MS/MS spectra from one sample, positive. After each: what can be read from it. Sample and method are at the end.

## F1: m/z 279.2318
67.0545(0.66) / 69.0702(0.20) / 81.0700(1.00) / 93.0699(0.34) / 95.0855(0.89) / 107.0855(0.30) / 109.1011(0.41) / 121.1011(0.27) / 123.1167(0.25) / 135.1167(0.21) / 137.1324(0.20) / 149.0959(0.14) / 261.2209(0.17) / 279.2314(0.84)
The ion is C18H31O2+. Class: Fatty Acyls. Estimated probability 1.00. RT 5.5 min.
Peak assignments: 67.0545 = C5H7+; 69.0702 = C5H9+; 81.0700 = C6H9+; 93.0699 = C7H9+; 95.0855 = C7H11+; 107.0855 = C8H11+; 109.1011 = C8H13+; 121.1011 = C9H13+; 123.1167 = C9H15+; 135.1167 = C10H15+; 137.1324 = C10H17+; 149.0959 = C10H13O+; 261.2209 = C18H29O+; 279.2314 = C18H31O2+ (precursor)

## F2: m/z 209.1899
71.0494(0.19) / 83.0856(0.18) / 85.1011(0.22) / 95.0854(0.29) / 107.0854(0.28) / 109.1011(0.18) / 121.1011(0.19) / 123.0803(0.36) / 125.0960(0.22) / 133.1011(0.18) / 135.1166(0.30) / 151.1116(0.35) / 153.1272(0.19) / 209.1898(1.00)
Likely formula C14H24O ([M+H]+, ion C14H25O+). Estimated probability 0.84. RT 5.3 min.
Peak assignments: 71.0494 = C4H7O+; 83.0856 = C6H11+; 85.1011 = C6H13+; 95.0854 = C7H11+; 107.0854 = C8H11+; 109.1011 = C8H13+; 121.1011 = C9H13+; 123.0803 = C8H11O+; 125.0960 = C8H13O+; 135.1166 = C10H15+; 151.1116 = C10H15O+; 153.1272 = C10H17O+; 209.1898 = C14H25O+ (precursor)

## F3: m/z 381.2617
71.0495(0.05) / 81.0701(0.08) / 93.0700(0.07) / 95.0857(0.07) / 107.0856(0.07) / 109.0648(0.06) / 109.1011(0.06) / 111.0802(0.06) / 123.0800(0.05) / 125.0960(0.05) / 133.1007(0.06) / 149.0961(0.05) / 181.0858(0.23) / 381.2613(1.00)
Tentative composition C22H37O5+. Another ion of the same compound would help confirm this. Estimated probability 0.84. RT 5.5 min.
Peak assignments: 71.0495 = C4H7O+; 81.0701 = C6H9+; 93.0700 = C7H9+; 95.0857 = C7H11+; 107.0856 = C8H11+; 109.0648 = C7H9O+; 109.1011 = C8H13+; 111.0802 = C7H11O+; 123.0800 = C8H11O+; 125.0960 = C8H13O+; 133.1007 = C10H13+; 149.0961 = C10H13O+; 181.0858 = C10H13O3+; 381.2613 = C22H37O5+ (precursor)

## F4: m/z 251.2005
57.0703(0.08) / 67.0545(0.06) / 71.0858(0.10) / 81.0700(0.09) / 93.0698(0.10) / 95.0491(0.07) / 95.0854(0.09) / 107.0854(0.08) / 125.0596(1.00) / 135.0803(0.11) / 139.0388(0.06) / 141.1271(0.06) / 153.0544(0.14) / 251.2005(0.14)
The ion is C16H27O2+. Estimated probability 1.00. RT 5.4 min.
Peak assignments: 57.0703 = C4H9+; 67.0545 = C5H7+; 71.0858 = C5H11+; 81.0700 = C6H9+; 93.0698 = C7H9+; 95.0491 = C6H7O+; 95.0854 = C7H11+; 107.0854 = C8H11+; 125.0596 = C7H9O2+; 135.0803 = C9H11O+; 141.1271 = C9H17O+; 251.2005 = C16H27O2+ (precursor)

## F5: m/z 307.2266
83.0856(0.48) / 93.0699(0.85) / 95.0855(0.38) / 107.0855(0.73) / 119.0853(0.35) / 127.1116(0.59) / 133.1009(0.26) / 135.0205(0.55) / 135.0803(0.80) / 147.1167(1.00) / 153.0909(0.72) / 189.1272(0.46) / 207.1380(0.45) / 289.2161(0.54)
Likely formula C19H30O3 ([M+H]+, ion C19H31O3+). Estimated probability 0.78. RT 5.3 min.
Peak assignments: 83.0856 = C6H11+; 93.0699 = C7H9+; 95.0855 = C7H11+; 107.0855 = C8H11+; 119.0853 = C9H11+; 127.1116 = C8H15O+; 133.1009 = C10H13+; 135.0803 = C9H11O+; 147.1167 = C11H15+; 153.0909 = C9H13O2+; 189.1272 = C13H17O+; 207.1380 = C13H19O2+; 289.2161 = C19H29O2+

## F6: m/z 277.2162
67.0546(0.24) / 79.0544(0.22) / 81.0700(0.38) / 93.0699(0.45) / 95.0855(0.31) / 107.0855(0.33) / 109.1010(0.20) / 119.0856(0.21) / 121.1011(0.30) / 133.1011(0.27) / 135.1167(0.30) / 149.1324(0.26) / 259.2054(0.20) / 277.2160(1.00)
The ion is C18H29O2+. Estimated probability 1.00. RT 5.5 min.
Peak assignments: 67.0546 = C5H7+; 79.0544 = C6H7+; 81.0700 = C6H9+; 93.0699 = C7H9+; 95.0855 = C7H11+; 107.0855 = C8H11+; 109.1010 = C8H13+; 119.0856 = C9H11+; 121.1011 = C9H13+; 133.1011 = C10H13+; 135.1167 = C10H15+; 149.1324 = C11H17+; 259.2054 = C18H27O+; 277.2160 = C18H29O2+ (precursor)

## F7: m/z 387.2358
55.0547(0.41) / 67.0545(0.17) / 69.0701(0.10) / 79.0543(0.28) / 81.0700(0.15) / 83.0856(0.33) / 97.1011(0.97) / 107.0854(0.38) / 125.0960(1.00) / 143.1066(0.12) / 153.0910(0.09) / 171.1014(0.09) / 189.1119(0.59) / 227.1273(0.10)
The ion is C20H35O7+. Estimated probability 1.00. RT 5.4 min.
Peak assignments: 55.0547 = C4H7+; 67.0545 = C5H7+; 69.0701 = C5H9+; 79.0543 = C6H7+; 81.0700 = C6H9+; 83.0856 = C6H11+; 97.1011 = C7H13+; 107.0854 = C8H11+; 125.0960 = C8H13O+; 143.1066 = C8H15O2+; 153.0910 = C9H13O2+; 171.1014 = C9H15O3+; 189.1119 = C9H17O4+; 227.1273 = C12H19O4+

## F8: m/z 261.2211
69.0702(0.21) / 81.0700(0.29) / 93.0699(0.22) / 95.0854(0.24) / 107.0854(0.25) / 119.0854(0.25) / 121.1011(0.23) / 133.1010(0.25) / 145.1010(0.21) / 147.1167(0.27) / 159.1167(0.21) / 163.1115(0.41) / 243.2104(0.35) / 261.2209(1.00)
The ion is C18H29O+. Estimated probability 1.00. RT 5.3 min.
Peak assignments: 69.0702 = C5H9+; 81.0700 = C6H9+; 93.0699 = C7H9+; 95.0854 = C7H11+; 107.0854 = C8H11+; 119.0854 = C9H11+; 121.1011 = C9H13+; 133.1010 = C10H13+; 145.1010 = C11H13+; 147.1167 = C11H15+; 159.1167 = C12H15+; 163.1115 = C11H15O+; 243.2104 = C18H27+; 261.2209 = C18H29O+ (precursor)

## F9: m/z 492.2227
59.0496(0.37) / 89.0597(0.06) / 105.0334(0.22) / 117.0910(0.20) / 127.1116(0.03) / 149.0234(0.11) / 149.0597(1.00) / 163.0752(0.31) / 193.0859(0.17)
Likely formula C25H30O9 ([M+NH4]+, ion C25H34NO9+). Class: Benzene and substituted derivatives. Estimated probability 0.98. RT 5.5 min.
Peak assignments: 59.0496 = C3H7O+; 89.0597 = C4H9O2+; 105.0334 = C7H5O+; 117.0910 = C6H13O2+; 149.0234 = C8H5O3+; 149.0597 = C9H9O2+; 163.0752 = C10H11O2+; 193.0859 = C11H13O3+

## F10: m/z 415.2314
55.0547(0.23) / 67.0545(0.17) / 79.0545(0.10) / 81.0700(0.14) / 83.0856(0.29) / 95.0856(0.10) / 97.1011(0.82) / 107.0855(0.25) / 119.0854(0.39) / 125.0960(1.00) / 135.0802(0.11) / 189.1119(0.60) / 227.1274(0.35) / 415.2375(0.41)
The ion is C21H35O8+. Estimated probability 0.94. RT 5.4 min.
Peak assignments: 55.0547 = C4H7+; 67.0545 = C5H7+; 79.0545 = C6H7+; 81.0700 = C6H9+; 83.0856 = C6H11+; 95.0856 = C7H11+; 97.1011 = C7H13+; 107.0855 = C8H11+; 119.0854 = C9H11+; 125.0960 = C8H13O+; 135.0802 = C9H11O+; 189.1119 = C9H17O4+; 227.1274 = C12H19O4+

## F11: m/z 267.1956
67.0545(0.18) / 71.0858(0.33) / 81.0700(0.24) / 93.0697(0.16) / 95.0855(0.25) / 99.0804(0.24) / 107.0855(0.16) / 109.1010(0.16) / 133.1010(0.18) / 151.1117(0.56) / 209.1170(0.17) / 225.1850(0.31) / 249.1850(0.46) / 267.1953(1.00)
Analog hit: FA 18:3;O | [M+H]+ | delta -28.0313 | -C2H4. Formula C16H26O3, [M+H]+. Likely change: C2H4 fewer (chain two carbons shorter). The scaffold is a hypothesis. RT 5.4 min.
Peak assignments: 67.0545 = C5H7+; 71.0858 = C5H11+; 81.0700 = C6H9+; 93.0697 = C7H9+; 95.0855 = C7H11+; 99.0804 = C6H11O+; 107.0855 = C8H11+; 109.1010 = C8H13+; 133.1010 = C10H13+; 151.1117 = C10H15O+; 249.1850 = C16H25O2+; 267.1953 = C16H27O3+ (precursor)

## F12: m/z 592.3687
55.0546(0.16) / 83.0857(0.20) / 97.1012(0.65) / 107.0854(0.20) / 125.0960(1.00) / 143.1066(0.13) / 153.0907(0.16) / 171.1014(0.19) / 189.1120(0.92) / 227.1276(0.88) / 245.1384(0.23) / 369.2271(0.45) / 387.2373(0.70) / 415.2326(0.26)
Likely formula C29H50O11 ([M+NH4]+, ion C29H54NO11+). Estimated probability 1.00. RT 5.5 min.
Peak assignments: 55.0546 = C4H7+; 83.0857 = C6H11+; 97.1012 = C7H13+; 107.0854 = C8H11+; 125.0960 = C8H13O+; 143.1066 = C8H15O2+; 153.0907 = C9H13O2+; 171.1014 = C9H15O3+; 189.1120 = C9H17O4+; 227.1276 = C12H19O4+; 245.1384 = C12H21O5+; 369.2271 = C20H33O6+; 387.2373 = C20H35O7+; 415.2326 = C21H35O8+

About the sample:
Source given for the study: environmental samples
Acquired on: Q Exactive
Method: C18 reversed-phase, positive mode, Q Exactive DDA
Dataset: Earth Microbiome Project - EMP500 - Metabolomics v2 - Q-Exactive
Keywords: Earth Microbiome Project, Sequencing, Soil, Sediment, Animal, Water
